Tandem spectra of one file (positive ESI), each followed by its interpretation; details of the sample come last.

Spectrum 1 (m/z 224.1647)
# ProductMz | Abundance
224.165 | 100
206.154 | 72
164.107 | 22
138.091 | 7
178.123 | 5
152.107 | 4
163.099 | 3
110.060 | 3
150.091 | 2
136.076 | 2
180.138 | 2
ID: Likely formula C13H21NO2 ([M+H]+, ion C13H22NO2+). Retention 8.1 min.
Peak formulas, by exact mass: 224.165 = C13H22NO2+ precursor; 206.154 = C13H20NO+ (H2O lost); 178.123 = C11H16NO+ (C2H6O lost); 164.107 = C10H14NO+ (C3H8O lost); 152.107 = C9H14NO+ (C4H8O lost); 138.091 = C8H12NO+ (C5H10O lost)

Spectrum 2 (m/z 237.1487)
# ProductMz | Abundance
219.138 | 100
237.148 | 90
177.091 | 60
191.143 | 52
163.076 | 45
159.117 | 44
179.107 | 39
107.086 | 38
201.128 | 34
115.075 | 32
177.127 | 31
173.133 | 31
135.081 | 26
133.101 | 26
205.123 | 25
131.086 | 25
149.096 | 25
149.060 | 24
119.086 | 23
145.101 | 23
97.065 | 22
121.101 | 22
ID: Likely formula C14H20O3 ([M+H]+, ion C14H21O3+). Retention 7.9 min.
Peak formulas, by exact mass: 237.148 = C14H21O3+ precursor; 219.138 = C14H19O2+ (H2O lost); 205.123 = C13H17O2+ (CH4O lost); 201.128 = C14H17O+ (2 H2O lost); 191.143 = C13H19O+ (CH2O2 lost); 179.107 = C11H15O2+ (C3H6O lost); 177.127 = C12H17O+ (C2H4O2 lost); 177.091 = C11H13O2+ (C3H8O lost); 173.133 = C13H17+ (CH2O2 + H2O lost); 163.076 = C10H11O2+ (C4H10O lost); 159.117 = C12H15+ (C2H6O3 lost); 149.096 = C10H13O+ (C4H8O2 lost); 149.060 = C9H9O2+ (C5H12O lost); 145.101 = C11H13+ (C3H8O3 lost); 135.081 = C9H11O+; 133.101 = C10H13+; 131.086 = C10H11+; 121.101 = C9H13+; 119.086 = C9H11+; 115.075 = C6H11O2+; 107.086 = C8H11+; 97.065 = C6H9O+

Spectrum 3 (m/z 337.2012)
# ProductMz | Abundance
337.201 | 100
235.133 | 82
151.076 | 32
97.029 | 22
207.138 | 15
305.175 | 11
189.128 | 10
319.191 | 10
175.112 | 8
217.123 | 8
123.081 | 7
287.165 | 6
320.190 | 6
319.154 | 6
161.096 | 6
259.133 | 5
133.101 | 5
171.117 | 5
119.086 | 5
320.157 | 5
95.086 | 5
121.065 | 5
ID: The ion is C19H29O5+. Retention 7.8 min.
Peak formulas, by exact mass: 337.201 = C19H29O5+ precursor; 319.191 = C19H27O4+ (H2O lost); 305.175 = C18H25O4+ (CH4O lost); 287.165 = C18H23O3+ (CH6O2 lost); 259.133 = C16H19O3+ (C3H10O2 lost); 235.133 = C14H19O3+; 217.123 = C14H17O2+; 207.138 = C13H19O2+; 189.128 = C13H17O+; 175.112 = C12H15O+; 171.117 = C13H15+; 161.096 = C11H13O+; 151.076 = C9H11O2+; 133.101 = C10H13+; 123.081 = C8H11O+; 121.065 = C8H9O+; 119.086 = C9H11+; 97.029 = C5H5O2+; 95.086 = C7H11+

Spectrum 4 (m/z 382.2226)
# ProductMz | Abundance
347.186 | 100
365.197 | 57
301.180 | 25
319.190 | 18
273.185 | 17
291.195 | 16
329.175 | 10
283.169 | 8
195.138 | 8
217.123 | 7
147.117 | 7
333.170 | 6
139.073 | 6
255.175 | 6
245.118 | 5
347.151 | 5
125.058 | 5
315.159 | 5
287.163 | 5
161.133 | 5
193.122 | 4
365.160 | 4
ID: Likely formula C20H28O6 ([M+NH4]+, ion C20H32NO6+). Retention 7.9 min.
Peak formulas, by exact mass: 365.197 = C20H29O6+ (NH3 lost); 347.186 = C20H27O5+ (H2O + NH3 lost); 333.170 = C19H25O5+ (CH7NO lost); 329.175 = C20H25O4+ (2 H2O + NH3 lost); 319.190 = C19H27O4+ (CH5NO2 lost); 315.159 = C19H23O4+ (CH9NO2 lost); 301.180 = C19H25O3+ (CH7NO3 lost); 291.195 = C18H27O3+ (C2H5NO3 lost); 283.169 = C19H23O2+ (CH9NO4 lost); 273.185 = C18H25O2+; 255.175 = C18H23O+; 217.123 = C14H17O2+; 195.138 = C12H19O2+; 193.122 = C12H17O2+; 161.133 = C12H17+; 147.117 = C11H15+

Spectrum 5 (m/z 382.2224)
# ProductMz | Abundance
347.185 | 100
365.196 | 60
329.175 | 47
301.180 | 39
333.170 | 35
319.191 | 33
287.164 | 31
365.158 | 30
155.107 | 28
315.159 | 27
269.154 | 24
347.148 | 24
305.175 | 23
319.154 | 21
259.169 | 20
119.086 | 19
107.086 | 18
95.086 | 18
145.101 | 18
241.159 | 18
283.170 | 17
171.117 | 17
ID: Likely formula C20H28O6 ([M+NH4]+, ion C20H32NO6+). Retention 8.0 min.
Peak formulas, by exact mass: 365.196 = C20H29O6+ (NH3 lost); 347.185 = C20H27O5+ (H2O + NH3 lost); 333.170 = C19H25O5+ (CH7NO lost); 329.175 = C20H25O4+ (2 H2O + NH3 lost); 319.191 = C19H27O4+ (CH5NO2 lost); 319.154 = C18H23O5+ (C2H9NO lost); 315.159 = C19H23O4+ (CH9NO2 lost); 305.175 = C18H25O4+ (C2H7NO2 lost); 301.180 = C19H25O3+ (CH7NO3 lost); 287.164 = C18H23O3+ (C2H9NO3 lost); 283.170 = C19H23O2+ (CH9NO4 lost); 269.154 = C18H21O2+; 259.169 = C17H23O2+; 241.159 = C17H21O+; 171.117 = C13H15+; 155.107 = C9H15O2+; 145.101 = C11H13+; 119.086 = C9H11+; 107.086 = C8H11+; 95.086 = C7H11+

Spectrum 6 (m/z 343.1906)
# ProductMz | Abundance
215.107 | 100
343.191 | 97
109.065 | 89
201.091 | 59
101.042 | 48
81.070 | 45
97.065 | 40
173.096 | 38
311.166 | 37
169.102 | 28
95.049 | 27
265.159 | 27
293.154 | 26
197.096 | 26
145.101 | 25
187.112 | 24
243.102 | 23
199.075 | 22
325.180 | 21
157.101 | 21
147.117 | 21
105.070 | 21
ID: The ion is C21H27O4+. Retention 7.9 min.
Peak formulas, by exact mass: 343.191 = C21H27O4+ precursor; 325.180 = C21H25O3+ (H2O lost); 293.154 = C20H21O2+ (CH6O2 lost); 265.159 = C19H21O+ (C2H6O3 lost); 243.102 = C15H15O3+; 215.107 = C14H15O2+; 201.091 = C13H13O2+; 199.075 = C13H11O2+; 197.096 = C14H13O+; 187.112 = C13H15O+; 173.096 = C12H13O+; 169.102 = C13H13+; 157.101 = C12H13+; 147.117 = C11H15+; 145.101 = C11H13+; 109.065 = C7H9O+; 105.070 = C8H9+; 97.065 = C6H9O+; 95.049 = C6H7O+; 81.070 = C6H9+

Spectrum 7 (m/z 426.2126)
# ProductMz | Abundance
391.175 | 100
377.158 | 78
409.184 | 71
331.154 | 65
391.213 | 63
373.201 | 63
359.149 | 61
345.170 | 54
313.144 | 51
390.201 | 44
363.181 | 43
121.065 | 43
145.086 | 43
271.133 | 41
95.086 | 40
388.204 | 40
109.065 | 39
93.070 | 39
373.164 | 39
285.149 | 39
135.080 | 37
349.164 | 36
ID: Likely formula C21H28O8 ([M+NH4]+, ion C21H32NO8+). Retention 7.7 min.
Peak formulas, by exact mass: 391.175 = C21H27O7+ (H2O + NH3 lost); 363.181 = C20H27O6+ (CH5NO2 lost); 359.149 = C20H23O6+ (CH9NO2 lost); 349.164 = C19H25O6+ (C2H7NO2 lost); 345.170 = C20H25O5+ (CH7NO3 lost); 331.154 = C19H23O5+ (C2H9NO3 lost); 313.144 = C19H21O4+; 285.149 = C18H21O3+; 145.086 = C7H13O3+; 135.080 = C9H11O+; 121.065 = C8H9O+; 109.065 = C7H9O+; 95.086 = C7H11+; 93.070 = C7H9+

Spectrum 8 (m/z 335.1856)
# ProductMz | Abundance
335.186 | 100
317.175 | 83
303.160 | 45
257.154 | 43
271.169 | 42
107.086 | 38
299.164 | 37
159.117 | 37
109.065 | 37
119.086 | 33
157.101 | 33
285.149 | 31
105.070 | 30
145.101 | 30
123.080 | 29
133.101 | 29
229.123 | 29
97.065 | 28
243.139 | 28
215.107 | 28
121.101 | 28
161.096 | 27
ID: The ion is C19H27O5+. Retention 7.7 min.
Peak formulas, by exact mass: 335.186 = C19H27O5+ precursor; 317.175 = C19H25O4+ (H2O lost); 303.160 = C18H23O4+ (CH4O lost); 299.164 = C19H23O3+ (2 H2O lost); 285.149 = C18H21O3+ (CH6O2 lost); 271.169 = C18H23O2+ (CH2O2 + H2O lost); 257.154 = C17H21O2+ (C2H6O3 lost); 243.139 = C16H19O2+ (C3H8O3 lost); 229.123 = C15H17O2+; 215.107 = C14H15O2+; 161.096 = C11H13O+; 159.117 = C12H15+; 157.101 = C12H13+; 145.101 = C11H13+; 133.101 = C10H13+; 123.080 = C8H11O+; 121.101 = C9H13+; 119.086 = C9H11+; 109.065 = C7H9O+; 107.086 = C8H11+; 105.070 = C8H9+; 97.065 = C6H9O+

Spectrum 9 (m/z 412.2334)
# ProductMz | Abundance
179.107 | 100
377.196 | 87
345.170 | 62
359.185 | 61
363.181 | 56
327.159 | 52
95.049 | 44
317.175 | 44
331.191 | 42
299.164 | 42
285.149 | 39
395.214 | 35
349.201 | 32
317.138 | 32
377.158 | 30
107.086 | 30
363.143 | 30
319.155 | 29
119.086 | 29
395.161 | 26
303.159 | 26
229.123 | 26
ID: Likely formula C21H30O7 ([M+NH4]+, ion C21H34NO7+). Retention 8.0 min.
Peak formulas, by exact mass: 377.196 = C21H29O6+ (H2O + NH3 lost); 363.181 = C20H27O6+ (CH7NO lost); 359.185 = C21H27O5+ (2 H2O + NH3 lost); 349.201 = C20H29O5+ (CH5NO2 lost); 345.170 = C20H25O5+ (CH9NO2 lost); 331.191 = C20H27O4+ (CH7NO3 lost); 327.159 = C20H23O4+ (CH11NO3 lost); 317.175 = C19H25O4+ (C2H9NO3 lost); 317.138 = C18H21O5+ (C3H13NO2 lost); 303.159 = C18H23O4+; 299.164 = C19H23O3+; 285.149 = C18H21O3+; 179.107 = C11H15O2+; 119.086 = C9H11+; 107.086 = C8H11+; 95.049 = C6H7O+

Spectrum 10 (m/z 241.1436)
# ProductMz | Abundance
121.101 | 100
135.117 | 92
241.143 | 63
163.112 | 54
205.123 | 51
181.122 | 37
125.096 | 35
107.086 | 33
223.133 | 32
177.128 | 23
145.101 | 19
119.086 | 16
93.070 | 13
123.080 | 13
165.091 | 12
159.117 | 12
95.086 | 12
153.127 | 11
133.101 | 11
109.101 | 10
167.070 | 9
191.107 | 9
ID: Likely formula C13H20O4 ([M+H]+, ion C13H21O4+). Retention 8.0 min.
Peak formulas, by exact mass: 241.143 = C13H21O4+ precursor; 223.133 = C13H19O3+ (H2O lost); 205.123 = C13H17O2+ (2 H2O lost); 191.107 = C12H15O2+ (CH6O2 lost); 181.122 = C11H17O2+ (C2H4O2 lost); 177.128 = C12H17O+ (CH2O2 + H2O lost); 167.070 = C9H11O3+ (C4H10O lost); 165.091 = C10H13O2+ (C3H8O2 lost); 163.112 = C11H15O+ (C2H6O3 lost); 159.117 = C12H15+ (CH6O4 lost); 153.127 = C10H17O+ (C3H4O3 lost); 145.101 = C11H13+ (C2H8O4 lost); 135.117 = C10H15+; 133.101 = C10H13+; 125.096 = C8H13O+; 123.080 = C8H11O+; 121.101 = C9H13+; 119.086 = C9H11+; 109.101 = C8H13+; 107.086 = C8H11+; 95.086 = C7H11+; 93.070 = C7H9+

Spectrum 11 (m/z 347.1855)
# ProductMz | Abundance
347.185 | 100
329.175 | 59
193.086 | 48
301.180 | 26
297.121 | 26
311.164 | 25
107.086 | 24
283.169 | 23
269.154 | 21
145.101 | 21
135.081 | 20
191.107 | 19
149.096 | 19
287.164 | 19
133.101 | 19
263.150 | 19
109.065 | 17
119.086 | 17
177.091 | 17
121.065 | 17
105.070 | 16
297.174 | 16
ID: The ion is C20H27O5+. Retention 7.8 min.
Peak formulas, by exact mass: 347.185 = C20H27O5+ precursor; 329.175 = C20H25O4+ (H2O lost); 311.164 = C20H23O3+ (2 H2O lost); 301.180 = C19H25O3+ (CH2O2 lost); 287.164 = C18H23O3+ (C2H4O2 lost); 283.169 = C19H23O2+ (CH2O2 + H2O lost); 269.154 = C18H21O2+ (C2H6O3 lost); 193.086 = C11H13O3+; 191.107 = C12H15O2+; 177.091 = C11H13O2+; 149.096 = C10H13O+; 145.101 = C11H13+; 135.081 = C9H11O+; 133.101 = C10H13+; 121.065 = C8H9O+; 119.086 = C9H11+; 109.065 = C7H9O+; 107.086 = C8H11+; 105.070 = C8H9+

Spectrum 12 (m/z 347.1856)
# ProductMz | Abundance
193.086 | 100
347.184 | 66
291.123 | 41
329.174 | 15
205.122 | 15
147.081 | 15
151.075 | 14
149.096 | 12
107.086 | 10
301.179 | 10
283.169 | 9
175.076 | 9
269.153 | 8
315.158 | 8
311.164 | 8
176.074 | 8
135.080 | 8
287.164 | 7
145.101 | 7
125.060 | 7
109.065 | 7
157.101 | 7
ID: The ion is C20H27O5+. Retention 8.0 min.
Peak formulas, by exact mass: 347.184 = C20H27O5+ precursor; 315.158 = C19H23O4+ (CH4O lost); 311.164 = C20H23O3+ (2 H2O lost); 301.179 = C19H25O3+ (CH2O2 lost); 291.123 = C16H19O5+ (C4H8 lost); 287.164 = C18H23O3+ (C2H4O2 lost); 283.169 = C19H23O2+ (CH2O2 + H2O lost); 269.153 = C18H21O2+ (C2H6O3 lost); 205.122 = C13H17O2+; 193.086 = C11H13O3+; 175.076 = C11H11O2+; 157.101 = C12H13+; 151.075 = C9H11O2+; 149.096 = C10H13O+; 147.081 = C10H11O+; 145.101 = C11H13+; 135.080 = C9H11O+; 125.060 = C7H9O2+; 109.065 = C7H9O+; 107.086 = C8H11+

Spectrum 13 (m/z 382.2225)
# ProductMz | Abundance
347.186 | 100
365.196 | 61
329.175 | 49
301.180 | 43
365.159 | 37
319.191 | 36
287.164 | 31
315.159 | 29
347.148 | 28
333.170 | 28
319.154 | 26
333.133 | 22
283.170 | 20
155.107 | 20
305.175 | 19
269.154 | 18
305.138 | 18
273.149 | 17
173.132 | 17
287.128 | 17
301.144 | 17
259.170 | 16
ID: Likely formula C20H28O6 ([M+NH4]+, ion C20H32NO6+). Retention 7.7 min.
Peak formulas, by exact mass: 365.196 = C20H29O6+ (NH3 lost); 347.186 = C20H27O5+ (H2O + NH3 lost); 333.170 = C19H25O5+ (CH7NO lost); 329.175 = C20H25O4+ (2 H2O + NH3 lost); 319.191 = C19H27O4+ (CH5NO2 lost); 319.154 = C18H23O5+ (C2H9NO lost); 315.159 = C19H23O4+ (CH9NO2 lost); 305.175 = C18H25O4+ (C2H7NO2 lost); 305.138 = C17H21O5+ (C3H11NO lost); 301.180 = C19H25O3+ (CH7NO3 lost); 301.144 = C18H21O4+ (C2H11NO2 lost); 287.164 = C18H23O3+ (C2H9NO3 lost); 287.128 = C17H19O4+ (C3H13NO2 lost); 283.170 = C19H23O2+ (CH9NO4 lost); 273.149 = C17H21O3+; 269.154 = C18H21O2+; 259.170 = C17H23O2+; 173.132 = C13H17+; 155.107 = C9H15O2+

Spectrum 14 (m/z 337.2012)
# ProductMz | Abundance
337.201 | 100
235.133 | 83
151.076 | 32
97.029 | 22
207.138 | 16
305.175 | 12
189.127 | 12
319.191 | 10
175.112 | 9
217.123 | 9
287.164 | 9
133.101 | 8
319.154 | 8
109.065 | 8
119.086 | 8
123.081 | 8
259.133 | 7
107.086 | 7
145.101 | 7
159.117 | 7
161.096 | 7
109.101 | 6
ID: The ion is C19H29O5+. Retention 7.9 min.
Peak formulas, by exact mass: 337.201 = C19H29O5+ precursor; 319.191 = C19H27O4+ (H2O lost); 305.175 = C18H25O4+ (CH4O lost); 287.164 = C18H23O3+ (CH6O2 lost); 259.133 = C16H19O3+ (C3H10O2 lost); 235.133 = C14H19O3+; 217.123 = C14H17O2+; 207.138 = C13H19O2+; 189.127 = C13H17O+; 175.112 = C12H15O+; 161.096 = C11H13O+; 159.117 = C12H15+; 151.076 = C9H11O2+; 145.101 = C11H13+; 133.101 = C10H13+; 123.081 = C8H11O+; 119.086 = C9H11+; 109.101 = C8H13+; 109.065 = C7H9O+; 107.086 = C8H11+; 97.029 = C5H5O2+

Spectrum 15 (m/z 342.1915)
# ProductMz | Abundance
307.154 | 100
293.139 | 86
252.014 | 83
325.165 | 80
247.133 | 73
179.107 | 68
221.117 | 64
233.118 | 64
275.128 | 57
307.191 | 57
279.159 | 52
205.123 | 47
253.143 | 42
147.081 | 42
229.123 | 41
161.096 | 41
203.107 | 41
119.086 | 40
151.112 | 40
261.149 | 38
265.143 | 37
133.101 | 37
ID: The ion is C17H28NO6+. Retention 7.7 min.
Peak formulas, by exact mass: 325.165 = C17H25O6+ (NH3 lost); 307.154 = C17H23O5+ (H2O + NH3 lost); 293.139 = C16H21O5+ (CH7NO lost); 279.159 = C16H23O4+ (CH5NO2 lost); 275.128 = C16H19O4+ (CH9NO2 lost); 265.143 = C15H21O4+ (C2H7NO2 lost); 261.149 = C16H21O3+ (CH7NO3 lost); 253.143 = C14H21O4+ (C3H7NO2 lost); 247.133 = C15H19O3+ (C2H9NO3 lost); 233.118 = C14H17O3+; 229.123 = C15H17O2+; 221.117 = C13H17O3+; 205.123 = C13H17O2+; 179.107 = C11H15O2+; 161.096 = C11H13O+; 151.112 = C10H15O+; 147.081 = C10H11O+; 133.101 = C10H13+; 119.086 = C9H11+

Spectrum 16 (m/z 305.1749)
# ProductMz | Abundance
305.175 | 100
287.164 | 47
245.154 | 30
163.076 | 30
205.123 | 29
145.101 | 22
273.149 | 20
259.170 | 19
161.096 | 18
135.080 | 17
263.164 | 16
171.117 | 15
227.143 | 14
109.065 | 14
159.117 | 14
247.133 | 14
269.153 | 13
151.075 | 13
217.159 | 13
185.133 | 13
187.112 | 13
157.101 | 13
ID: The ion is C18H25O4+. Retention 7.7 min.
Peak formulas, by exact mass: 305.175 = C18H25O4+ precursor; 287.164 = C18H23O3+ (H2O lost); 273.149 = C17H21O3+ (CH4O lost); 269.153 = C18H21O2+ (2 H2O lost); 263.164 = C16H23O3+ (C2H2O lost); 259.170 = C17H23O2+ (CH2O2 lost); 247.133 = C15H19O3+ (C3H6O lost); 245.154 = C16H21O2+ (C2H4O2 lost); 227.143 = C16H19O+ (C2H6O3 lost); 217.159 = C15H21O+ (C3H4O3 lost); 205.123 = C13H17O2+; 187.112 = C13H15O+; 185.133 = C14H17+; 171.117 = C13H15+; 163.076 = C10H11O2+; 161.096 = C11H13O+; 159.117 = C12H15+; 157.101 = C12H13+; 151.075 = C9H11O2+; 145.101 = C11H13+; 135.080 = C9H11O+; 109.065 = C7H9O+

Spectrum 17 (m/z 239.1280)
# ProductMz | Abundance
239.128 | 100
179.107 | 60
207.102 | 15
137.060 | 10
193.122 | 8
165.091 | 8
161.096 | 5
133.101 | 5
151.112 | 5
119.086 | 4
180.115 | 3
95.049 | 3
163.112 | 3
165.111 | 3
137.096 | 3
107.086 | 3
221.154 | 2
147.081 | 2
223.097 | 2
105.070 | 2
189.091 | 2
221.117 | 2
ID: Likely formula C13H18O4 ([M+H]+, ion C13H19O4+). Retention 7.8 min.
Peak formulas, by exact mass: 239.128 = C13H19O4+ precursor; 207.102 = C12H15O3+ (CH4O lost); 193.122 = C12H17O2+ (CH2O2 lost); 179.107 = C11H15O2+ (C2H4O2 lost); 165.091 = C10H13O2+ (C3H6O2 lost); 163.112 = C11H15O+ (C2H4O3 lost); 161.096 = C11H13O+ (C2H6O3 lost); 151.112 = C10H15O+ (C3H4O3 lost); 137.096 = C9H13O+; 137.060 = C8H9O2+; 133.101 = C10H13+; 119.086 = C9H11+; 107.086 = C8H11+; 95.049 = C6H7O+

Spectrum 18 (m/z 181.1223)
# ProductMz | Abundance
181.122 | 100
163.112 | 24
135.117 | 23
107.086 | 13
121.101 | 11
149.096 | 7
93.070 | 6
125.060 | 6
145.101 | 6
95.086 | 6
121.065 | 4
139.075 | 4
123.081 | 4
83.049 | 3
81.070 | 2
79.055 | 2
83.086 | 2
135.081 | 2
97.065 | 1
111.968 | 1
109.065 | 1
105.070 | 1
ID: [M+H]+, C11H16O2, CC1(C)CCCC2(C)OC(=O)C=C12, Dihydroactinidiolide [level 2]. (Organoheterocyclic compounds > Benzofurans). Retention 7.8 min.
Peak formulas, by exact mass: 181.122 = C11H17O2+ precursor; 163.112 = C11H15O+ (H2O lost); 145.101 = C11H13+ (2 H2O lost); 139.075 = C8H11O2+ (C3H6 lost); 135.117 = C10H15+ (CH2O2 lost); 125.060 = C7H9O2+ (C4H8 lost); 123.081 = C8H11O+ (C3H6O lost); 121.101 = C9H13+ (C2H4O2 lost); 121.065 = C8H9O+ (C3H8O lost); 107.086 = C8H11+ (C3H6O2 lost); 105.070 = C8H9+ (C3H8O2 lost); 97.065 = C6H9O+ (C5H8O lost); 95.086 = C7H11+ (C4H6O2 lost); 93.070 = C7H9+ (C4H8O2 lost); 83.086 = C6H11+ (C5H6O2 lost); 81.070 = C6H9+; 79.055 = C6H7+

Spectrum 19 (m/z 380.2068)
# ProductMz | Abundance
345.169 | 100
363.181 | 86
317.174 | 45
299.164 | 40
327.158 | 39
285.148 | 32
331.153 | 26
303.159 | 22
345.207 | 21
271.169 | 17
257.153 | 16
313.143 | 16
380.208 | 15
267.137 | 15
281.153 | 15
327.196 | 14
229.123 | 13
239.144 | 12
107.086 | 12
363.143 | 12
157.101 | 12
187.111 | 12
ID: Likely formula C20H26O6 ([M+NH4]+, ion C20H30NO6+). Retention 7.7 min.
Peak formulas, by exact mass: 380.208 = C20H30NO6+ precursor; 363.181 = C20H27O6+ (NH3 lost); 345.169 = C20H25O5+ (H2O + NH3 lost); 331.153 = C19H23O5+ (CH7NO lost); 327.158 = C20H23O4+ (2 H2O + NH3 lost); 317.174 = C19H25O4+ (CH5NO2 lost); 313.143 = C19H21O4+ (CH9NO2 lost); 303.159 = C18H23O4+ (C2H7NO2 lost); 299.164 = C19H23O3+ (CH7NO3 lost); 285.148 = C18H21O3+ (C2H9NO3 lost); 281.153 = C19H21O2+ (CH9NO4 lost); 271.169 = C18H23O2+; 267.137 = C18H19O2+; 257.153 = C17H21O2+; 239.144 = C17H19O+; 229.123 = C15H17O2+; 187.111 = C13H15O+; 157.101 = C12H13+; 107.086 = C8H11+

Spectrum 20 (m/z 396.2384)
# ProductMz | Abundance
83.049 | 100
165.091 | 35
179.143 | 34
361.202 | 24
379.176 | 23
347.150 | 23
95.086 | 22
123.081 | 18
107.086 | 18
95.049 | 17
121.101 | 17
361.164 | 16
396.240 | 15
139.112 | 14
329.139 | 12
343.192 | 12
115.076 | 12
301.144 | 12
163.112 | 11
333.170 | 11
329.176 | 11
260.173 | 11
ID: The ion is C21H34NO6+. Retention 8.0 min.
Peak formulas, by exact mass: 396.240 = C21H34NO6+ precursor; 333.170 = C19H25O5+ (C2H9NO lost); 329.176 = C20H25O4+ (CH9NO2 lost); 301.144 = C18H21O4+ (C3H13NO2 lost); 179.143 = C12H19O+; 165.091 = C10H13O2+; 163.112 = C11H15O+; 139.112 = C9H15O+; 123.081 = C8H11O+; 121.101 = C9H13+; 115.076 = C6H11O2+; 107.086 = C8H11+; 95.086 = C7H11+; 95.049 = C6H7O+; 83.049 = C5H7O+

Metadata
Source given for the study: Ocean Environmental Samples
Mass spectrometer: Q Exactive
Study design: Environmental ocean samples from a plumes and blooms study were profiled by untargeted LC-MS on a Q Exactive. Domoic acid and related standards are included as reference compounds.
Method: Q Exactive LC-MS
Title: 220420 PlumesBlooms EnvMetabOrbi
Tags: Ocean
